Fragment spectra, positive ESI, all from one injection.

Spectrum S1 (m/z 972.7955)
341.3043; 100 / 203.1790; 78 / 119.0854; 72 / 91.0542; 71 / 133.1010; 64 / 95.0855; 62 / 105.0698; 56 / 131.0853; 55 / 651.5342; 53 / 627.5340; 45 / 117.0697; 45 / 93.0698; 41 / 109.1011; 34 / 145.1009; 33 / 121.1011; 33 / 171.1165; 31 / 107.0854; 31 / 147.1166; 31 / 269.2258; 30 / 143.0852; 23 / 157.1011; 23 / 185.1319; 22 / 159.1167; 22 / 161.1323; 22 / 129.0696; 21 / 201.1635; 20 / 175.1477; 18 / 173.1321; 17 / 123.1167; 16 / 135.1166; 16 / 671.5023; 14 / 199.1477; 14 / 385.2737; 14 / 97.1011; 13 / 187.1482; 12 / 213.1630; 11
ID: [M+NH4]+ of TG 60:10, C63H102O6 (rule-based lipid annotation). Eluted at 70.5 min.
Assigned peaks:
- 91.0542 C7H7+
- 93.0698 C7H9+
- 95.0855 C7H11+
- 97.1011 C7H13+
- 105.0698 C8H9+
- 107.0854 C8H11+
- 109.1011 C8H13+
- 117.0697 C9H9+
- 119.0854 C9H11+
- 121.1011 C9H13+
- 123.1167 C9H15+
- 129.0696 C10H9+
- 131.0853 C10H11+
- 133.1010 C10H13+
- 135.1166 C10H15+
- 143.0852 C11H11+
- 145.1009 C11H13+
- 147.1166 C11H15+
- 157.1011 C12H13+
- 159.1167 C12H15+
- 161.1323 C12H17+
- 171.1165 C13H15+
- 173.1321 C13H17+
- 175.1477 C13H19+
- 185.1319 C14H17+
- 187.1482 C14H19+
- 199.1477 C15H19+
- 201.1635 C15H21+
- 203.1790 C15H23+
- 213.1630 C16H21+
- 269.2258 C20H29+
- 341.3043 C21H41O3+
- 385.2737 C25H37O3+
- 627.5340 C41H71O4+
- 651.5342 C43H71O4+
- 671.5023 C45H67O4+

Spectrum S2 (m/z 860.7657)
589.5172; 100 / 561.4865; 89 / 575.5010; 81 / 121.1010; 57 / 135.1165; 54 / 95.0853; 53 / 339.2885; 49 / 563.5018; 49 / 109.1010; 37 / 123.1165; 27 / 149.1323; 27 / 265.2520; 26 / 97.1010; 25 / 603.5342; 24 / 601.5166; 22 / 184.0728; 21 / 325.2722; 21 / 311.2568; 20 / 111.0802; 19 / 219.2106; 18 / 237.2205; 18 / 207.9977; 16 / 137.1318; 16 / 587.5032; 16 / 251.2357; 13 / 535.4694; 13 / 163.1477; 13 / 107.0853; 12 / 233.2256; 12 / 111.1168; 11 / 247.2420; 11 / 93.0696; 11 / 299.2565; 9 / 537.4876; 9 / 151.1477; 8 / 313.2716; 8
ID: [M+NH4]+ of TG 51:3, C54H98O6 (rule-based lipid annotation). Only the total of carbons and double bonds is known. Eluted at 70.6 min.
Assigned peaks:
- 93.0696 C7H9+
- 95.0853 C7H11+
- 97.1010 C7H13+
- 107.0853 C8H11+
- 109.1010 C8H13+
- 111.0802 C7H11O+
- 111.1168 C8H15+
- 121.1010 C9H13+
- 123.1165 C9H15+
- 135.1165 C10H15+
- 137.1318 C10H17+
- 149.1323 C11H17+
- 151.1477 C11H19+
- 163.1477 C12H19+
- 219.2106 C16H27+
- 233.2256 C17H29+
- 237.2205 C16H29O+
- 247.2420 C18H31+
- 251.2357 C17H31O+
- 265.2520 C18H33O+
- 299.2565 C18H35O3+
- 311.2568 C19H35O3+
- 325.2722 C20H37O3+
- 339.2885 C21H39O3+
- 535.4694 C34H63O4+
- 537.4876 C34H65O4+
- 561.4865 C36H65O4+
- 563.5018 C36H67O4+
- 575.5010 C37H67O4+
- 587.5032 C38H67O4+
- 589.5172 C38H69O4+
- 601.5166 C39H69O4+
- 603.5342 C39H71O4+

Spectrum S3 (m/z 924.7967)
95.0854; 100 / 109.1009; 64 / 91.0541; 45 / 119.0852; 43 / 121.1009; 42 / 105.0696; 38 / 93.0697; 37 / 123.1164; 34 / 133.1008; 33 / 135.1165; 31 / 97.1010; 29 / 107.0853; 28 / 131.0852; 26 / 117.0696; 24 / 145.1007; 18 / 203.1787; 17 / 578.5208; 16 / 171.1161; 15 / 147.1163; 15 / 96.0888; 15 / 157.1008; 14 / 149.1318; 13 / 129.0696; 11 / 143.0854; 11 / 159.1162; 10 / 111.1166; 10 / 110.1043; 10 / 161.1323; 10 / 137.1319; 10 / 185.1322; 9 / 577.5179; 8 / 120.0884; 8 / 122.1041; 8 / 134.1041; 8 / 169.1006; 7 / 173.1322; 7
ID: Likely formula C59H102O6 ([M+NH4]+, ion C59H106NO6+). Eluted at 71.0 min.
Assigned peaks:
- 91.0541 C7H7+
- 93.0697 C7H9+
- 95.0854 C7H11+
- 97.1010 C7H13+
- 105.0696 C8H9+
- 107.0853 C8H11+
- 109.1009 C8H13+
- 111.1166 C8H15+
- 117.0696 C9H9+
- 119.0852 C9H11+
- 121.1009 C9H13+
- 123.1164 C9H15+
- 129.0696 C10H9+
- 131.0852 C10H11+
- 133.1008 C10H13+
- 135.1165 C10H15+
- 137.1319 C10H17+
- 143.0854 C11H11+
- 145.1007 C11H13+
- 147.1163 C11H15+
- 149.1318 C11H17+
- 157.1008 C12H13+
- 159.1162 C12H15+
- 161.1323 C12H17+
- 169.1006 C13H13+
- 171.1161 C13H15+
- 173.1322 C13H17+
- 185.1322 C14H17+
- 203.1787 C15H23+
- 577.5179 C37H69O4+

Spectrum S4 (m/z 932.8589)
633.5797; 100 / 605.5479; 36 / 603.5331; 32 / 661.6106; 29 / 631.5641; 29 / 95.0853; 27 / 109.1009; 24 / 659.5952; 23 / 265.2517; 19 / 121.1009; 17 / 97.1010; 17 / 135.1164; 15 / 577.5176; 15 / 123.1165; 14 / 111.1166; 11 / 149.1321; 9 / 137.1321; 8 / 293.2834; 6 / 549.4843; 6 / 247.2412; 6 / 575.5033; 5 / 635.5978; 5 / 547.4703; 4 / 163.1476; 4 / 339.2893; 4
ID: Level 3: TG 56:2 | C59H110O6 | [M+NH4]+. Sum composition; the individual chains are not resolved. Eluted at 72.9 min.
Assigned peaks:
- 95.0853 C7H11+
- 97.1010 C7H13+
- 109.1009 C8H13+
- 111.1166 C8H15+
- 121.1009 C9H13+
- 123.1165 C9H15+
- 135.1164 C10H15+
- 137.1321 C10H17+
- 149.1321 C11H17+
- 163.1476 C12H19+
- 247.2412 C18H31+
- 265.2517 C18H33O+
- 293.2834 C20H37O+
- 339.2893 C21H39O3+
- 547.4703 C35H63O4+
- 549.4843 C35H65O4+
- 575.5033 C37H67O4+
- 577.5176 C37H69O4+
- 603.5331 C39H71O4+
- 605.5479 C39H73O4+
- 631.5641 C41H75O4+
- 633.5797 C41H77O4+
- 635.5978 C41H79O4+
- 659.5952 C43H79O4+
- 661.6106 C43H81O4+

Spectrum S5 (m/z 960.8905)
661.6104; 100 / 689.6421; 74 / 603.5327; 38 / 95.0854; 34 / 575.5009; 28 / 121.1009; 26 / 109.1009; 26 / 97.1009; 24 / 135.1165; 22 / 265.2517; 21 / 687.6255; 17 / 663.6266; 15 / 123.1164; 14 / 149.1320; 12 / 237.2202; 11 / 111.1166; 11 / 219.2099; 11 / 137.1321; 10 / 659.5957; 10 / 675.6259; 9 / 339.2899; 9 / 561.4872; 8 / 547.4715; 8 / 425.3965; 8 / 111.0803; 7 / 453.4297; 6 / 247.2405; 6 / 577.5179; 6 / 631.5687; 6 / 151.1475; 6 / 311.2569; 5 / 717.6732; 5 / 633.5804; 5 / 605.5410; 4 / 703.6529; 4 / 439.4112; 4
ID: Level 3: TG 58:2 | C61H114O6 | [M+NH4]+. Sum composition; the individual chains are not resolved. Eluted at 73.5 min.
Assigned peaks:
- 95.0854 C7H11+
- 97.1009 C7H13+
- 109.1009 C8H13+
- 111.0803 C7H11O+
- 111.1166 C8H15+
- 121.1009 C9H13+
- 123.1164 C9H15+
- 135.1165 C10H15+
- 137.1321 C10H17+
- 149.1320 C11H17+
- 151.1475 C11H19+
- 219.2099 C16H27+
- 237.2202 C16H29O+
- 247.2405 C18H31+
- 265.2517 C18H33O+
- 311.2569 C19H35O3+
- 339.2899 C21H39O3+
- 425.3965 C27H53O3+
- 453.4297 C29H57O3+
- 547.4715 C35H63O4+
- 561.4872 C36H65O4+
- 575.5009 C37H67O4+
- 577.5179 C37H69O4+
- 603.5327 C39H71O4+
- 633.5804 C41H77O4+
- 659.5957 C43H79O4+
- 661.6104 C43H81O4+
- 663.6266 C43H83O4+
- 675.6259 C44H83O4+
- 687.6255 C45H83O4+
- 689.6421 C45H85O4+
- 717.6732 C47H89O4+

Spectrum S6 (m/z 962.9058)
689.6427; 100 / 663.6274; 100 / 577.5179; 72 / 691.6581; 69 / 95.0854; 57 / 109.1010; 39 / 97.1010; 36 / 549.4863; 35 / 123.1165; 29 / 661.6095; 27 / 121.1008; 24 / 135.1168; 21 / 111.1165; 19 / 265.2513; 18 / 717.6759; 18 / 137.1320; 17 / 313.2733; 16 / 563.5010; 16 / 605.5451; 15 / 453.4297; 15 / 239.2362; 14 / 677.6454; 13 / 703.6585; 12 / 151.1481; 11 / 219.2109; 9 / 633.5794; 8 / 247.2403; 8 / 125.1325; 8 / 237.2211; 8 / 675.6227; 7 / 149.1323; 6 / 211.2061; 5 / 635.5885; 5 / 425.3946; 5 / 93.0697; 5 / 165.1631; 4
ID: Level 3: TG 58:1 | C61H116O6 | [M+NH4]+. Only the total of carbons and double bonds is known. Eluted at 74.0 min.
Assigned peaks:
- 93.0697 C7H9+
- 95.0854 C7H11+
- 97.1010 C7H13+
- 109.1010 C8H13+
- 111.1165 C8H15+
- 121.1008 C9H13+
- 123.1165 C9H15+
- 125.1325 C9H17+
- 135.1168 C10H15+
- 137.1320 C10H17+
- 149.1323 C11H17+
- 151.1481 C11H19+
- 165.1631 C12H21+
- 211.2061 C14H27O+
- 219.2109 C16H27+
- 237.2211 C16H29O+
- 239.2362 C16H31O+
- 265.2513 C18H33O+
- 313.2733 C19H37O3+
- 453.4297 C29H57O3+
- 549.4863 C35H65O4+
- 563.5010 C36H67O4+
- 577.5179 C37H69O4+
- 633.5794 C41H77O4+
- 661.6095 C43H81O4+
- 663.6274 C43H83O4+
- 677.6454 C44H85O4+
- 689.6427 C45H85O4+
- 691.6581 C45H87O4+
- 703.6585 C46H87O4+
- 717.6759 C47H89O4+

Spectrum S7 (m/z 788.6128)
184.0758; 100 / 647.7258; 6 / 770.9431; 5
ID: Likely formula C44H86NO8P ([M+H]+, ion C44H87NO8P+). Eluted at 74.5 min.
Assigned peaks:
- 184.0758 C12H10NO+

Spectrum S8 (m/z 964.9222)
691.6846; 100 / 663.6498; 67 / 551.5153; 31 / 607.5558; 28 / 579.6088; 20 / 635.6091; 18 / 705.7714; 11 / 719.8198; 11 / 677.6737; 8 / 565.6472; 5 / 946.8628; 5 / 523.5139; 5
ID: The ion is C61H122NO6+. Class: Glycerolipids. Eluted at 74.6 min.
Assigned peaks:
- 579.6088 C39H79O2+

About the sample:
Species: Mus musculus
Instrument: LTQ Orbitrap Velos
Time: 4 days
Treatment: West Nile virus E218A mutant
Extract: MPLEx chloroform/methanol, lipid phase
Strain: C57BL/6J
Method: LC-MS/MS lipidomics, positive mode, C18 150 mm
Material: brain cortex
Title: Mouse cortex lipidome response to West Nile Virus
Keywords: omics, lipidomics, WNV
Accession: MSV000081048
